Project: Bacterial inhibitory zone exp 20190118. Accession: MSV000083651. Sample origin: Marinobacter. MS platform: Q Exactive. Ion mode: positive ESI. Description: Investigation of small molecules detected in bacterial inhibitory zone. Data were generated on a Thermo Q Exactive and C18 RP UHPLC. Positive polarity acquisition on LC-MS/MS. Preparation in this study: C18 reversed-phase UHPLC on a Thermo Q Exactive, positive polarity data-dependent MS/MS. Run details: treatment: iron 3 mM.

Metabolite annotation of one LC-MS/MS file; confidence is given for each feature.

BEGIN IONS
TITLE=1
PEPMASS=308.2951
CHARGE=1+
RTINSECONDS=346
81.0701 9 C6H9+
83.0857 8 C6H11+
95.0855 11 C7H11+
97.1012 5 C7H13+
100.0757 3 C5H10NO+
109.1012 7 C8H13+
114.0914 15 C6H12NO+
123.1168 4 C9H15+
128.1070 13 C7H14NO+
142.1227 11 C8H16NO+
156.1384 8 C9H18NO+
170.1540 6 C10H20NO+
184.1697 4 C11H22NO+
198.1850 3 C12H24NO+
212.2010 3 C13H26NO+
226.2167 4 C14H28NO+
245.2266 3 C18H29+
308.2947 100 precursor
END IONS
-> The ion is C20H38NO+. Confidence 0.99.

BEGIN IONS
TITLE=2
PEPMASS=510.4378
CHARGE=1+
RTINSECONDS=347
85.1013 91 C6H13+
89.0598 100
95.0856 16 C7H11+
97.0649 48 C6H9O+
97.1011 15 C7H13+
99.0442 37 C5H7O2+
101.0599 17 C5H9O2+
103.0754 42 C5H11O2+
109.1015 16 C8H13+
111.0806 16 C7H11O+
113.0598 23 C6H9O2+
117.0700 22 C9H9+
123.0804 21
131.0856 16 C10H11+
133.0860 40
147.1017 20 C7H15O3+
271.2630 22 C17H35O2+
493.4114 16 C27H57O7+
END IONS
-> C27H60NO7+; most likely C27H56O7 as [M+NH4]+. No structure assigned. Confidence 0.98.

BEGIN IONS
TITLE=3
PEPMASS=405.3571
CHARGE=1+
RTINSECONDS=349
81.0701 13 C6H9+
83.0857 14 C6H11+
85.1014 100 C6H13+
89.0599 15
95.0855 23 C7H11+
97.0653 19 C6H9O+
97.1012 14 C7H13+
99.1170 12 C7H15+
101.0597 11 C5H9O2+
103.0754 48 C5H11O2+
109.1013 19 C8H13+
113.0597 11 C6H9O2+
119.0856 17 C9H11+
120.0890 11
121.1012 13 C9H13+
123.0804 19
123.1168 15 C9H15+
387.2654 12
END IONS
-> The ion is C23H49O5+. This ion alone may not settle the call. Confidence 0.93.
